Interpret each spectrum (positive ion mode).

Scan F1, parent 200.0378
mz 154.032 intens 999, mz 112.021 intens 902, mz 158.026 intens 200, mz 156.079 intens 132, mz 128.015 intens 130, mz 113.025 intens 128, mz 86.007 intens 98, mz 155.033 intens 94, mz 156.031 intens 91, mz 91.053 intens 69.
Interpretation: C8H10NO3S+; most likely C8H9NO3S as [M+H]+. No structure assigned. tR 2.5 min.
Fragment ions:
- 86.007 C3H4NS+
- 91.053 C7H7+
- 112.021 C5H6NS+
- 154.032 C7H8NOS+
- 158.026 C6H8NO2S+

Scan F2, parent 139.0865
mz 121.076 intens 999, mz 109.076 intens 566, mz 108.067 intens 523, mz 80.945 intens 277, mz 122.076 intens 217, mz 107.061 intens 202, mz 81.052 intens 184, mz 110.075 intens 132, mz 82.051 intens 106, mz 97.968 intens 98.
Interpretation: C7H11N2O+; most likely C7H10N2O as [M+H]+. No structure assigned. tR 1.8 min.
Fragment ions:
- 107.061 C6H7N2+
- 109.076 C6H9N2+
- 121.076 C7H9N2+

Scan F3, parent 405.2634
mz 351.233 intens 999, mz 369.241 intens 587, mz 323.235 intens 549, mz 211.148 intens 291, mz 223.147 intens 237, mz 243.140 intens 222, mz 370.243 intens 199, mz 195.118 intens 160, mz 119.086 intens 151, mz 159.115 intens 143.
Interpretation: C24H37O5+; most likely C24H36O5 as [M+H]+. No structure assigned. tR 4.1 min.
Ranked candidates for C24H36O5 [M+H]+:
- 3a-7,12-diketo-cholanic-acid, CC(CCC(=O)O)C1CCC2C3C(=O)CC4CC(O)CCC4(C)C3CC(=O)C12C 17%
- 3alpha,12alpha-Dihydroxy-6-oxo-5beta-chol-7-en-24-oic Acid, CC(CCC(=O)O)C1CCC2C3=CC(=O)C4CC(O)CCC4(C)C3CC(O)C21C 4%
- something else 79%
Fragment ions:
- 119.086 C9H11+
- 211.148 C16H19+
- 323.235 C23H31O+
- 351.233 C24H31O2+
- 369.241 C24H33O3+

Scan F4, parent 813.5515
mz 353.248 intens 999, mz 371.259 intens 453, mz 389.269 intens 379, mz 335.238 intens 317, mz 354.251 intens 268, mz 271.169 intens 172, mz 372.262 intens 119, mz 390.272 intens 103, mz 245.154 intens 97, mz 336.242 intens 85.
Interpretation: The ion is C48H77O10+. Class: Steroids and steroid derivatives. tR 4.4 min.
Fragment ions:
- 245.154 C16H21O2+
- 271.169 C18H23O2+
- 335.238 C24H31O+
- 353.248 C24H33O2+
- 371.259 C24H35O3+
- 389.269 C24H37O4+

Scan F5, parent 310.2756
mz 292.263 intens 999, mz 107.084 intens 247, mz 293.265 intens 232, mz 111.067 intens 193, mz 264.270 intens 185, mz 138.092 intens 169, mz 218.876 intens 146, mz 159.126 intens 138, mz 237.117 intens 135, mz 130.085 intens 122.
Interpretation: The ion is C19H36NO2+. tR 6.7 min.
Fragment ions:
- 107.084 C8H11+
- 130.085 C6H12NO2+
- 138.092 C8H12NO+
- 264.270 C18H34N+
- 292.263 C19H34NO+

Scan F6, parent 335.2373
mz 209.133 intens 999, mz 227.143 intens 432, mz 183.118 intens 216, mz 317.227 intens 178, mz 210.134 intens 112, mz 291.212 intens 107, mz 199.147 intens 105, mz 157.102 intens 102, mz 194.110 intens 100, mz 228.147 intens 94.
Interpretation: The ion is C24H31O+. tR 4.4 min.
Fragment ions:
- 157.102 C12H13+
- 199.147 C15H19+
- 209.133 C16H17+
- 227.143 C16H19O+
- 291.212 C22H27+
- 317.227 C24H29+

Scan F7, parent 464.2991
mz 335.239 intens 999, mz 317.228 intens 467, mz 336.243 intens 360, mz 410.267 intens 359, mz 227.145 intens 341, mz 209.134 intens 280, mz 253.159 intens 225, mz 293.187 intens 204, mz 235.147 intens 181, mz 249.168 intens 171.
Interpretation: C26H42NO6+; most likely C26H41NO6 as [M+H]+. No structure assigned. tR 3.8 min.
Ranked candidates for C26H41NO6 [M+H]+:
- 7-oxo-glycodeoxycholate, CC(CCC(=O)NCC(=O)O)C1CCC2C3C(=O)CC4CC(O)CCC4(C)C3CC(O)C12C 49%
- something else 51%
Fragment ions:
- 235.147 C18H19+
- 249.168 C12H25O5+
- 253.159 C18H21O+
- 317.228 C24H29+
- 335.239 C24H31O+
- 410.267 C26H36NO3+

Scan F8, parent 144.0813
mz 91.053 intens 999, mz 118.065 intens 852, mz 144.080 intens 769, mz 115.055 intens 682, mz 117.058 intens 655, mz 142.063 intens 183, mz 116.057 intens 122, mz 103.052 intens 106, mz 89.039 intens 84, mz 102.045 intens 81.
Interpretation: The ion is C10H10N+. tR 2.1 min.
Fragment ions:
- 89.039 C7H5+
- 91.053 C7H7+
- 115.055 C9H7+
- 117.058 C8H7N+•
- 118.065 C8H8N+
- 144.080 C10H10N+ (precursor)

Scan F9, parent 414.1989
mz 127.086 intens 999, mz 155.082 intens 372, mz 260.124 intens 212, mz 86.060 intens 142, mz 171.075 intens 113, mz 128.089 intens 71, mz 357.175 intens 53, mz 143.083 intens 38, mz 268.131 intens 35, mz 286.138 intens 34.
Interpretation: C17H28N5O7+; most likely C17H27N5O7 as [M+H]+. No structure assigned. tR 0.9 min.
Ranked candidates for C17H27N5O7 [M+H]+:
- CC(NC(=O)CNC(=O)C1CC(O)CN1C(=O)C1CCCN1C(=O)CN)C(=O)O (in silico) 14%
- something else 86%
Fragment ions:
- 86.060 C4H8NO+
- 127.086 C6H11N2O+
- 155.082 C7H11N2O2+
- 171.075 C7H11N2O3+
- 260.124 C10H18N3O5+
- 357.175 C15H25N4O6+

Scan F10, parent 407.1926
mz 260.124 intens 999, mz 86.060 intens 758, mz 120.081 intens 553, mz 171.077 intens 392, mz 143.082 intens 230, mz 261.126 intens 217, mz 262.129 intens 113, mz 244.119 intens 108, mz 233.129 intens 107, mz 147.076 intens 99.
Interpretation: C19H27N4O6+; most likely C19H26N4O6 as [M+H]+. No structure assigned. tR 2.3 min.
Ranked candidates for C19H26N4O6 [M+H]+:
- CC(NC(=O)CNC(=O)C1CC(O)CN1C(=O)C(N)Cc1ccccc1)C(=O)O (in silico) 20%
- something else 80%
Fragment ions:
- 86.060 C4H8NO+
- 120.081 C8H10N+
- 143.082 C6H11N2O2+
- 147.076 C5H11N2O3+
- 171.077 C7H11N2O3+
- 233.129 C13H17N2O2+
- 244.119 C11H18NO5+
- 260.124 C10H18N3O5+

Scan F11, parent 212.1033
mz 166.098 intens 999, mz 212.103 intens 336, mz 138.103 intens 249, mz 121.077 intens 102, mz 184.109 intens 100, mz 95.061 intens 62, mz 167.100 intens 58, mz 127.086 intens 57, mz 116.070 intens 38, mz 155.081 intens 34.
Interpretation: C9H14N3O3+; most likely C9H13N3O3 as [M+H]+. No structure assigned. tR 0.9 min.
Fragment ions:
- 95.061 C5H7N2+
- 121.077 C7H9N2+
- 127.086 C6H11N2O+
- 138.103 C7H12N3+
- 166.098 C8H12N3O+
- 184.109 C8H14N3O2+
- 212.103 C9H14N3O3+ (precursor)

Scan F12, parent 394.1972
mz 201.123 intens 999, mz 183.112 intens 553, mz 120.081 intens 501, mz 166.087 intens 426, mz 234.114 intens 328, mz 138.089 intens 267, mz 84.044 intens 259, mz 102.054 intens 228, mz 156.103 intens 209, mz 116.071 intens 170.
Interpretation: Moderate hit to Glu-Val-Phe, CC(C)C(NC(=O)C(N)CCC(=O)O)C(=O)NC(Cc1ccccc1)C(=O)O; C19H27N3O6 as [M+H]+. The formula is firmer than the structure. tR 2.5 min.
Fragment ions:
- 84.044 C4H6NO+
- 102.054 C4H8NO2+
- 116.071 C5H10NO2+
- 120.081 C8H10N+
- 166.087 C9H12NO2+
- 183.112 C9H15N2O2+
- 201.123 C9H17N2O3+

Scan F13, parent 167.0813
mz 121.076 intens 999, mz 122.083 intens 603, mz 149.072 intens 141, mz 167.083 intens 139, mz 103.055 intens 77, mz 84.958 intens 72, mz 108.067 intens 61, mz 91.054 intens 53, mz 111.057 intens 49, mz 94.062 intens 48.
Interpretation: C8H11N2O2+; most likely C8H10N2O2 as [M+H]+. No structure assigned. tR 2.4 min.
Fragment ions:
- 91.054 C7H7+
- 121.076 C7H9N2+
- 122.083 C7H10N2+•

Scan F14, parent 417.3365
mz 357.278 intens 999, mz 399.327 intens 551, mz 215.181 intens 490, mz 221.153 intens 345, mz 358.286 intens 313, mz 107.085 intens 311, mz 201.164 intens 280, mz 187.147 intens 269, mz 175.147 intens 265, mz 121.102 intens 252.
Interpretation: The ion is C27H45O3+. Class: Steroids and steroid derivatives. tR 6.9 min.
Fragment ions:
- 107.085 C8H11+
- 121.102 C9H13+
- 175.147 C13H19+
- 187.147 C14H19+
- 201.164 C15H21+
- 221.153 C14H21O2+
- 357.278 C24H37O2+
- 358.286 C24H38O2+•
- 399.327 C27H43O2+

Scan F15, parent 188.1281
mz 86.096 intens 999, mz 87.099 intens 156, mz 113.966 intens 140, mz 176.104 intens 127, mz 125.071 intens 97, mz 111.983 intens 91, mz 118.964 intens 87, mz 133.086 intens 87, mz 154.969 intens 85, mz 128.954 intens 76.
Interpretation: C9H18NO3+; most likely C9H17NO3 as [M+H]+. No structure assigned. tR 2.8 min.
Ranked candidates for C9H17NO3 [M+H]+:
- 4-methyl-2-(propanoylamino)pentanoic acid, CCC(=O)NC(CC(C)C)C(=O)O 20%
- something else 80%
Fragment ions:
- 86.096 C5H12N+
- 133.086 C6H13O3+

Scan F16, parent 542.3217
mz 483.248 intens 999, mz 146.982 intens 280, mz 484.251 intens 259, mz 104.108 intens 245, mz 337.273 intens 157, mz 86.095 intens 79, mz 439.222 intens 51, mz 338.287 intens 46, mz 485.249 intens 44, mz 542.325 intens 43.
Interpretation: The ion is C26H50NNaO7P+. tR 6.0 min.
Fragment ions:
- 86.095 C5H12N+
- 146.982 C2H5NaO4P+
- 439.222 C21H37NaO6P+
- 483.248 C23H41NaO7P+
- 542.325 C26H50NNaO7P+ (precursor)

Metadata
Organism or sample type: Bacteroides caccae
Mass spectrometer: maXis
Method: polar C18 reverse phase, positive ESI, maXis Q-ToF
Time: 72 h anaerobic incubation
Medium: fecal culture medium with bile salts
Strain: Bacteroides caccae CL03T12C61
Material: bacterial culture
Extract: methanol
Data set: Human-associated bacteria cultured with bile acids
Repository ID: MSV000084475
